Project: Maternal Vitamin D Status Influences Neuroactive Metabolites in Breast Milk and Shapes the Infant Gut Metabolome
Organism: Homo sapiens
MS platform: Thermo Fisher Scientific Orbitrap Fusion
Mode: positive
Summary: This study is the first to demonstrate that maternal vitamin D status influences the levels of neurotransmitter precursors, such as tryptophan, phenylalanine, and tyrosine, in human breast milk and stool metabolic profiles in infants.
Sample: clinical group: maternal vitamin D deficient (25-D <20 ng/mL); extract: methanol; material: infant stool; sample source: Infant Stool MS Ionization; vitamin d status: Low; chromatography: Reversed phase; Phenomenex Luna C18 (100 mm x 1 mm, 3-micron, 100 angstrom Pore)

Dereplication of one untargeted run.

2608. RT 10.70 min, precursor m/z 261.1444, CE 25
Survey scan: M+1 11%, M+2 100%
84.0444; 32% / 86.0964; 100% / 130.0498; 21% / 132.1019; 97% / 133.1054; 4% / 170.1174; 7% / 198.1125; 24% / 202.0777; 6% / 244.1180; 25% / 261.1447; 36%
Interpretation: Level 2: gamma-Glutamylleucine | C11H20N2O5 | [M+H]+ | CC(C)CC(N=C(O)CCC(N)C(=O)O)C(=O)O A positional isomer or stereoisomer could give the same spectrum.
Assigned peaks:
261.1447 C11H21N2O5+ (precursor)
244.1180 C11H18NO5+
198.1125 C10H16NO3+
170.1174 C9H16NO2+
132.1019 C6H14NO2+
130.0498 C5H8NO3+
86.0964 C5H12N+
84.0444 C4H6NO+

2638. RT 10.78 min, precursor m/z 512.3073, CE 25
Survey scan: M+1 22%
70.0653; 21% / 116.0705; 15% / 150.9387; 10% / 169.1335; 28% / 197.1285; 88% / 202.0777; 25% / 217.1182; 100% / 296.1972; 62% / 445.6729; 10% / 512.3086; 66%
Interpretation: C24H42N5O7+; most likely C24H41N5O7 as [M+H]+. No structure assigned. Likely class: Polypeptides.
Assigned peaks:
512.3086 C24H42N5O7+ (precursor)
296.1972 C15H26N3O3+
217.1182 C9H17N2O4+
197.1285 C10H17N2O2+
169.1335 C9H17N2O+
116.0705 C5H10NO2+
70.0653 C4H8N+

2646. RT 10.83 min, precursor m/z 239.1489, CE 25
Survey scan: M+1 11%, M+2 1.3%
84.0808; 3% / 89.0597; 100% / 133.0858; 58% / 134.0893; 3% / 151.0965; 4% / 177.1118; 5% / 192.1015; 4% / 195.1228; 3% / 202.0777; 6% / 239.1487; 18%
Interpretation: The ion is C10H23O6+. Likely class: Organooxygen compounds. Possibly formed in the source.
Assigned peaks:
239.1487 C10H23O6+ (precursor)
177.1118 C8H17O4+
133.0858 C6H13O3+
89.0597 C4H9O2+

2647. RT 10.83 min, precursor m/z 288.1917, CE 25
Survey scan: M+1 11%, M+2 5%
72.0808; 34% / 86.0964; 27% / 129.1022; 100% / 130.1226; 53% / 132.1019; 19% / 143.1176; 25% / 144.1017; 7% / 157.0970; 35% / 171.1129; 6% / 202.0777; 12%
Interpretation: C13H26N3O4+; most likely C13H25N3O4 as [M+H]+. No structure assigned.
Structure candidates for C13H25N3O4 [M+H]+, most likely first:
0.32 Gly-Val-Leu, CC(C)CC(NC(=O)C(NC(=O)CN)C(C)C)C(=O)O
0.07 Gly-Val-Ile, CCC(C)C(NC(=O)C(NC(=O)CN)C(C)C)C(=O)O
0.61 other
Assigned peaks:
171.1129 C8H15N2O2+
157.0970 C7H13N2O2+
144.1017 C7H14NO2+
143.1176 C7H15N2O+
132.1019 C6H14NO2+
130.1226 C7H16NO+
129.1022 C6H13N2O+
86.0964 C5H12N+
72.0808 C4H10N+

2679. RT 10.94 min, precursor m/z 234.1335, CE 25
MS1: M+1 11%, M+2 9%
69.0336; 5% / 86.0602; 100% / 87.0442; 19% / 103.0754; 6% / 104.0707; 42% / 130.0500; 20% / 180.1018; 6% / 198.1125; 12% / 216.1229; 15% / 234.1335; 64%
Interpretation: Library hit: Hopantenic acid; C10H19NO5; [M+H]+; OC(=O)CCCNC(=O)C(O)C(C)(C)CO.
Assigned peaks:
234.1335 C10H20NO5+ (precursor)
216.1229 C10H18NO4+
198.1125 C10H16NO3+
180.1018 C10H14NO2+
130.0500 C5H8NO3+ (*C(=O)NCCCC(=O)O)
104.0707 C4H10NO2+ (*NCCCC(=O)O)
103.0754 C5H11O2+ (*C(O)C(C)(C)CO)
87.0442 C4H7O2+ (*CCCC(=O)O)
86.0602 C4H8NO+
69.0336 C4H5O+

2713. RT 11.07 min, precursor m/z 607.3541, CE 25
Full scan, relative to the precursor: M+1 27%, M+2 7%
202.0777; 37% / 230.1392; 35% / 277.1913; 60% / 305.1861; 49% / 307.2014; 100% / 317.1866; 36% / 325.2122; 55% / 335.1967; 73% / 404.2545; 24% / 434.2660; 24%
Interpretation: No confident match or formula.

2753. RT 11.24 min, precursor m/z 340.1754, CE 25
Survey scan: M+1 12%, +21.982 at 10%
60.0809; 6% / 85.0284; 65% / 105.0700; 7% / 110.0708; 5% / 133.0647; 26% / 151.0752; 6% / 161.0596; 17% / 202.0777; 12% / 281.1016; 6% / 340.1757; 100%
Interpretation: The ion is C17H26NO6+.
Assigned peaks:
340.1757 C17H26NO6+ (precursor)
281.1016 C14H17O6+
161.0596 C10H9O2+
151.0752 C9H11O2+
133.0647 C9H9O+
105.0700 C8H9+
85.0284 C4H5O2+
60.0809 C3H10N+

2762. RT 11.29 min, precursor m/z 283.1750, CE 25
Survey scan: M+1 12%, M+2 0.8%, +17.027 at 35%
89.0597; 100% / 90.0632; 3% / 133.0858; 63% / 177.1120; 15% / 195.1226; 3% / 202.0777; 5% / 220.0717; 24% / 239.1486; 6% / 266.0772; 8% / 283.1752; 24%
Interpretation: Level 2: Hexaethylene glycol | C12H26O7 | [M+H]+ | OCCOCCOCCOCCOCCOCCO.
Assigned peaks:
283.1752 C12H27O7+ (precursor)
239.1486 C10H23O6+
195.1226 C8H19O5+ (*OCCOCCOCCOCCO)
177.1120 C8H17O4+ (*CCOCCOCCOCCO)
133.0858 C6H13O3+ (*CCOCCOCCO)
89.0597 C4H9O2+ (*CCOCCO)

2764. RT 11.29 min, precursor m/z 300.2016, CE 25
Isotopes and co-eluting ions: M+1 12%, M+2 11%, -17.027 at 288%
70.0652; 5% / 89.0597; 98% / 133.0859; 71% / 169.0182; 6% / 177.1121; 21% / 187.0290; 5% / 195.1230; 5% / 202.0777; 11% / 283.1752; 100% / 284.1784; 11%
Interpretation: C12H26O7, seen as [M+NH4]+; assigned to Hexaethylene glycol, OCCOCCOCCOCCOCCOCCO.
Structure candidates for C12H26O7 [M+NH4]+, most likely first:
0.92 Hexaethylene glycol, OCCOCCOCCOCCOCCOCCO
0.08 other
Assigned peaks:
283.1752 C12H27O7+
195.1230 C8H19O5+ (*OCCOCCOCCOCCO)
133.0859 C6H13O3+ (*CCOCCOCCO)
89.0597 C4H9O2+ (*CCOCCO)

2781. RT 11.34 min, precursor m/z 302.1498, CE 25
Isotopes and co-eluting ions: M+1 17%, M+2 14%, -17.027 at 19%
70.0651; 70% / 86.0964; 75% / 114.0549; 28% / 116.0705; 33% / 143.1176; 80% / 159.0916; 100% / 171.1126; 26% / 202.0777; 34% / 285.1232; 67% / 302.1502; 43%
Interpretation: Ion formula probably C16H20N3O3+.
Structure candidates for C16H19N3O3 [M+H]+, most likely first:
0.30 trp-pro, NC(Cc1c[nH]c2ccccc12)C(=O)N1CCCC1C(=O)O
0.21 NC(Cc1cc2ccccc2[nH]1)C(=O)N1CCCC1C(=O)O
0.49 other
Assigned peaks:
302.1502 C16H20N3O3+ (precursor)
285.1232 C16H17N2O3+
171.1126 C8H15N2O2+
159.0916 C10H11N2+
143.1176 C7H15N2O+
116.0705 C5H10NO2+
114.0549 C5H8NO2+
86.0964 C5H12N+
70.0651 C4H8N+

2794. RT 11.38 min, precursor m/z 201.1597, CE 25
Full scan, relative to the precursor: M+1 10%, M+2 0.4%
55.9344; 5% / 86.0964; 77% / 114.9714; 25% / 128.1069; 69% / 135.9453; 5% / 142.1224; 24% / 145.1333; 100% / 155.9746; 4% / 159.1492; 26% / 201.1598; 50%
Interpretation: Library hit: C(CCNC(C)=O)CCNC(=O)CC; C10H20N2O2; [M+H]+.
Assigned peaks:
201.1598 C10H21N2O2+ (precursor)
159.1492 C8H19N2O+
145.1333 C7H17N2O+ (*NCCCCCNC(C)=O)
142.1224 C8H16NO+ (*CCCCCNC(=O)CC)
128.1069 C7H14NO+
86.0964 C5H12N+

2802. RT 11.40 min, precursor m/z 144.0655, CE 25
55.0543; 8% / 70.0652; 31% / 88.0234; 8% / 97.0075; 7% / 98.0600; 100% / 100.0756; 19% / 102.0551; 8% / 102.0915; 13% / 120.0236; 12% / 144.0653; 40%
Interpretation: The ion is C6H10NO3+. Possibly formed in the source.
Assigned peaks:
144.0653 C6H10NO3+ (precursor)
102.0551 C4H8NO2+
100.0756 C5H10NO+
98.0600 C5H8NO+
70.0652 C4H8N+
55.0543 C4H7+

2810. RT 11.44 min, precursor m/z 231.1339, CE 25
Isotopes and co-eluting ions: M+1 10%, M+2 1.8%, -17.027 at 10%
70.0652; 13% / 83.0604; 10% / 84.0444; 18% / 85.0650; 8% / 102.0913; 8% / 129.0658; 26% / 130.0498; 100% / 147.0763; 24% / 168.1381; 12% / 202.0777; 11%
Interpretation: C10H19N2O4+; most likely C10H18N2O4 as [M+H]+. No structure assigned.
Structure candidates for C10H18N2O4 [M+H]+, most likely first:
0.29 valerylglutamine, CCCCC(=O)NC(CCC(N)=O)C(=O)O
0.10 isovalerylglutamine, CC(C)CC(=O)NC(CCC(N)=O)C(=O)O
0.61 other
Assigned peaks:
147.0763 C5H11N2O3+
130.0498 C5H8NO3+
129.0658 C5H9N2O2+
102.0913 C5H12NO+
85.0650 C5H9O+
84.0444 C4H6NO+
83.0604 C4H7N2+
70.0652 C4H8N+

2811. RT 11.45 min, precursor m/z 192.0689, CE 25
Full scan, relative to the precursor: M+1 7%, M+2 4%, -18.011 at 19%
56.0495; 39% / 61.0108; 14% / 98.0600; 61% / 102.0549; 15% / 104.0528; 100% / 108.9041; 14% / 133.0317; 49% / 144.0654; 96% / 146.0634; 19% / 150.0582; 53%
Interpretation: C7H13NO3S, seen as [M+H]+. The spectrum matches N-acetyl-dl-methionine, CSCCC(NC(C)=O)C(=O)O (MSI level 2). The spectrum does not separate it from CCCC(=O)NC(CS)C(=O)O.
Assigned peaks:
150.0582 C5H12NO2S+
146.0634 C6H12NOS+
144.0654 C6H10NO3+
133.0317 C5H9O2S+
104.0528 C4H10NS+
102.0549 C4H8NO2+
98.0600 C5H8NO+
61.0108 C2H5S+
56.0495 C3H6N+

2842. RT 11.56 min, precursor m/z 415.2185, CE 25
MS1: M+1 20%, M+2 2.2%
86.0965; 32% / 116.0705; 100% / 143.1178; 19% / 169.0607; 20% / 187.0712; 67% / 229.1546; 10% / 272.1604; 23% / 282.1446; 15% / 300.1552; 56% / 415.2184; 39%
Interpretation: C18H31N4O7+; most likely C18H30N4O7 as [M+H]+. No structure assigned.
Assigned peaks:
415.2184 C18H31N4O7+ (precursor)
300.1552 C13H22N3O5+
282.1446 C13H20N3O4+
272.1604 C12H22N3O4+
229.1546 C11H21N2O3+
187.0712 C7H11N2O4+
169.0607 C7H9N2O3+
143.1178 C7H15N2O+
116.0705 C5H10NO2+
86.0965 C5H12N+

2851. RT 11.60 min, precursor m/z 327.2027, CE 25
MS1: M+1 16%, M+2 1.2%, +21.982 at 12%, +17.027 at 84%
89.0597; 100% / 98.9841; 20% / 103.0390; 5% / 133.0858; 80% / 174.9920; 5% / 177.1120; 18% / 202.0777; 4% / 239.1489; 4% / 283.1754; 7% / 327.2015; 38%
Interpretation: The ion is C14H31O8+. Likely class: Organooxygen compounds.
Assigned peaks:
327.2015 C14H31O8+ (precursor)
283.1754 C12H27O7+
239.1489 C10H23O6+
177.1120 C8H17O4+
133.0858 C6H13O3+
103.0390 C4H7O3+
89.0597 C4H9O2+

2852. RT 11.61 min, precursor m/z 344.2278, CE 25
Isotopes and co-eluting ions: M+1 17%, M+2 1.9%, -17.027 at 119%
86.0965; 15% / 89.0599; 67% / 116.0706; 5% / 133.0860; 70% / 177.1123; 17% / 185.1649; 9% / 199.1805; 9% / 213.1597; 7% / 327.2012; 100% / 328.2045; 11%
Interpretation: C14H30O8, seen as [M+NH4]+; assigned to heptaethylene glycol, OCCOCCOCCOCCOCCOCCOCCO. Likely class: Organooxygen compounds.
Structure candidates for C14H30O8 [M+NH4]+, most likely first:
0.92 heptaethylene glycol, OCCOCCOCCOCCOCCOCCOCCO
0.08 other
Assigned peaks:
327.2012 C14H31O8+
177.1123 C8H17O4+ (*CCOCCOCCOCCO)
133.0860 C6H13O3+ (*CCOCCOCCO)
89.0599 C4H9O2+ (*CCOCCO)

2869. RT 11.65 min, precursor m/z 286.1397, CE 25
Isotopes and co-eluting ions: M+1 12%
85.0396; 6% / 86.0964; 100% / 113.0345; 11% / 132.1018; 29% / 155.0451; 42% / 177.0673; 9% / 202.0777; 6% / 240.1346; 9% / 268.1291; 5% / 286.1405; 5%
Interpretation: C12H20N3O5+; most likely C12H19N3O5 as [M+H]+. No structure assigned. Likely class: Carboxylic acids and derivatives.
Structure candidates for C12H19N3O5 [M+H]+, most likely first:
0.26 CC(C)CC(NC(=O)CCC1NC(=O)NC1=O)C(=O)O
0.74 other
Assigned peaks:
286.1405 C12H20N3O5+ (precursor)
268.1291 C12H18N3O4+
240.1346 C11H18N3O3+
155.0451 C6H7N2O3+
132.1018 C6H14NO2+
113.0345 C4H5N2O2+
86.0964 C5H12N+
85.0396 C3H5N2O+

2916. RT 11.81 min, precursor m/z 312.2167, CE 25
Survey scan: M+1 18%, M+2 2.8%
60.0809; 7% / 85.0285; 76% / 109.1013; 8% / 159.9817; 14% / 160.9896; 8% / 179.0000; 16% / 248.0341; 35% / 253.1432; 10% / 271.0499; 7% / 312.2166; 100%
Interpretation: acylcarnitine; CAR 10:2; C17H29NO4; [M+H]+.
Assigned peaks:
312.2166 C17H30NO4+ (precursor)
253.1432 C14H21O4+
109.1013 C8H13+
85.0285 C4H5O2+
60.0809 C3H10N+

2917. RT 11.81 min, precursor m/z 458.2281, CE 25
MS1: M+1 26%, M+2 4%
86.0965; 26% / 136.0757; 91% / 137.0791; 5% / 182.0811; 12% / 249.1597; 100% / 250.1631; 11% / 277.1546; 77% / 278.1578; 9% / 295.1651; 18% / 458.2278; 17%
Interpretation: C24H32N3O6+; most likely C24H31N3O6 as [M+H]+. No structure assigned.
Structure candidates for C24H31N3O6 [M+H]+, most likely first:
0.45 Tyr-Leu-Tyr, CC(C)CC(NC(=O)C(N)Cc1ccc(O)cc1)C(=O)NC(Cc1ccc(O)cc1)C(=O)O
0.55 other
Assigned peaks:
458.2278 C24H32N3O6+ (precursor)
295.1651 C15H23N2O4+
277.1546 C15H21N2O3+
249.1597 C14H21N2O2+
182.0811 C9H12NO3+
136.0757 C8H10NO+
86.0965 C5H12N+

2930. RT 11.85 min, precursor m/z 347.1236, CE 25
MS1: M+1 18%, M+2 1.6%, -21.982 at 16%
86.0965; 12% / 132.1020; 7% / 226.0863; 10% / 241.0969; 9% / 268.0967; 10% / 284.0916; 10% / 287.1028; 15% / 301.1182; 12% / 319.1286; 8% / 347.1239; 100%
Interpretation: C17H19N2O6+; most likely C17H18N2O6 as [M+H]+. No structure assigned.
Assigned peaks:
347.1239 C17H19N2O6+ (precursor)
319.1286 C16H19N2O5+
301.1182 C16H17N2O4+
287.1028 C15H15N2O4+
284.0916 C16H14NO4+
268.0967 C16H14NO3+
241.0969 C14H13N2O2+
226.0863 C14H12NO2+
86.0965 C5H12N+

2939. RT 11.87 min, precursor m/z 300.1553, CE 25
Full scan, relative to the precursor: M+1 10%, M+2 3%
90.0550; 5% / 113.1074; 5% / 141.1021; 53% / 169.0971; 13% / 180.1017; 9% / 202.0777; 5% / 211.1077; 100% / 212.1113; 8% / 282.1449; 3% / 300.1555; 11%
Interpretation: C13H22N3O5+; most likely C13H21N3O5 as [M+H]+. No structure assigned. Likely class: Carboxylic acids and derivatives.
Assigned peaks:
300.1555 C13H22N3O5+ (precursor)
211.1077 C10H15N2O3+
180.1017 C10H14NO2+
169.0971 C8H13N2O2+
141.1021 C7H13N2O+
113.1074 C6H13N2+
90.0550 C3H8NO2+

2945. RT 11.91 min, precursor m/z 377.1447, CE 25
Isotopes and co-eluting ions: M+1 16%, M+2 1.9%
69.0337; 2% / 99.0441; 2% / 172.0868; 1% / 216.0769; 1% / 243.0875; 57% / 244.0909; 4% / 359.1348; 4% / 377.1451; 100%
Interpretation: Putatively Riboflavin (C17H20N4O6, [M+H]+): c12cc(C)c(C)cc1nc1c(=O)[nH]c(=O)nc-1n2CC(O)C(O)C(O)CO.
Assigned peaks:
377.1451 C17H21N4O6+ (precursor)
359.1348 C17H19N4O5+
243.0875 C12H11N4O2+ (*n1c2nc(=O)[nH]c(=O)c-2nc2cc(C)c(C)cc21)
216.0769 C11H10N3O2+
172.0868 C10H10N3+
99.0441 C5H7O2+
69.0337 C4H5O+

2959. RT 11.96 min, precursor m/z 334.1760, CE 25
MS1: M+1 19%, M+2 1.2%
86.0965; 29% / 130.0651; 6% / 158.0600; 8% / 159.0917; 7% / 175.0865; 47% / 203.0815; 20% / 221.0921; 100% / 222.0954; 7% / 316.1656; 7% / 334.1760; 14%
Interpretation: C17H24N3O4+; most likely C17H23N3O4 as [M+H]+. No structure assigned. Likely class: Carboxylic acids and derivatives.
Structure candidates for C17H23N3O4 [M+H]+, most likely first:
0.11 CC(C)CC(N)C(=O)NC(CC1C(=O)Nc2ccccc21)C(=O)O (in silico)
0.89 other
Assigned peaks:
334.1760 C17H24N3O4+ (precursor)
316.1656 C17H22N3O3+
221.0921 C11H13N2O3+
203.0815 C11H11N2O2+
175.0865 C10H11N2O+
159.0917 C10H11N2+
158.0600 C10H8NO+
130.0651 C9H8N+
86.0965 C5H12N+

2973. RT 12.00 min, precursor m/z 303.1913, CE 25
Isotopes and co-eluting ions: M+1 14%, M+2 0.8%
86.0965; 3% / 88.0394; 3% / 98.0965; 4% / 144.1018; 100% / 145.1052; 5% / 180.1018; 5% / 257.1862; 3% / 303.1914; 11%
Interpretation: C14H27N2O5+; most likely C14H26N2O5 as [M+H]+. No structure assigned.
Assigned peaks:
303.1914 C14H27N2O5+ (precursor)
144.1018 C7H14NO2+
98.0965 C6H12N+

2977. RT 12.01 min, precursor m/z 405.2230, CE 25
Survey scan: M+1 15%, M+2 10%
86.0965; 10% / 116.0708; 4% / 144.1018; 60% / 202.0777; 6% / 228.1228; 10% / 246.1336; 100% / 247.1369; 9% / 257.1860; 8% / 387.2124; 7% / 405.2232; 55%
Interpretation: C18H33N2O8+; most likely C18H32N2O8 as [M+H]+. No structure assigned. Likely class: Carboxylic acids and derivatives.
Assigned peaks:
405.2232 C18H33N2O8+ (precursor)
387.2124 C18H31N2O7+
257.1860 C13H25N2O3+
246.1336 C11H20NO5+
228.1228 C11H18NO4+
144.1018 C7H14NO2+
86.0965 C5H12N+

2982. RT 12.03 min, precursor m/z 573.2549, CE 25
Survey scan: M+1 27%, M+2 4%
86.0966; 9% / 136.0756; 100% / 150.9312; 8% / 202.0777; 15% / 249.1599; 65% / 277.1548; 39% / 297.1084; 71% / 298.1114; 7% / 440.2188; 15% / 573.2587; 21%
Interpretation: C28H37N4O9+; most likely C28H36N4O9 as [M+H]+. No structure assigned.
Assigned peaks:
573.2587 C28H37N4O9+ (precursor)
440.2188 C24H30N3O5+
297.1084 C13H17N2O6+
277.1548 C15H21N2O3+
249.1599 C14H21N2O2+
136.0756 C8H10NO+
86.0966 C5H12N+

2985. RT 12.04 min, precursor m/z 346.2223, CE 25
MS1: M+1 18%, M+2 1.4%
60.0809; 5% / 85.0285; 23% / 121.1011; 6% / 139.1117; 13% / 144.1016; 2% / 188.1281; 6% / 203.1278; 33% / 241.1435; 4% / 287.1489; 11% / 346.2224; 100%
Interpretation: Fragments are those of a acylcarnitine. Mass fits CAR 10:1;O2, C17H31NO6, as [M+H]+.
Assigned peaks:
346.2224 C17H32NO6+ (precursor)
287.1489 C14H23O6+
241.1435 C13H21O4+
203.1278 C10H19O4+
188.1281 C9H18NO3+
144.1016 C7H14NO2+
139.1117 C9H15O+
121.1011 C9H13+
85.0285 C4H5O2+
60.0809 C3H10N+

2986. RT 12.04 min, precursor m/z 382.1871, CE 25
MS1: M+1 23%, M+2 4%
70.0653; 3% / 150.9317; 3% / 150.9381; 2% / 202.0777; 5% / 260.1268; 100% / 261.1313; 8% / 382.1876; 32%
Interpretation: No confident match or formula.

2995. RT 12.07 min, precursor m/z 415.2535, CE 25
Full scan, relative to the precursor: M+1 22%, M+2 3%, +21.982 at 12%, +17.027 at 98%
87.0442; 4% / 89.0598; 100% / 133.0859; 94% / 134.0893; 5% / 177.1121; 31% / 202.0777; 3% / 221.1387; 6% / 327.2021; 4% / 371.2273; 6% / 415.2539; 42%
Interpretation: C18H38O10, seen as [M+H]+. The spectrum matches Nonaethylene glycol, OCCOCCOCCOCCOCCOCCOCCOCCOCCO (MSI level 2).
Assigned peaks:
415.2539 C18H39O10+ (precursor)
371.2273 C16H35O9+
327.2021 C14H31O8+ (*OCCOCCOCCOCCOCCOCCOCCO)
221.1387 C10H21O5+ (*CCOCCOCCOCCOCCO)
177.1121 C8H17O4+ (*CCOCCOCCOCCO)
133.0859 C6H13O3+ (*CCOCCOCCO)
89.0598 C4H9O2+ (*CCOCCO)
87.0442 C4H7O2+
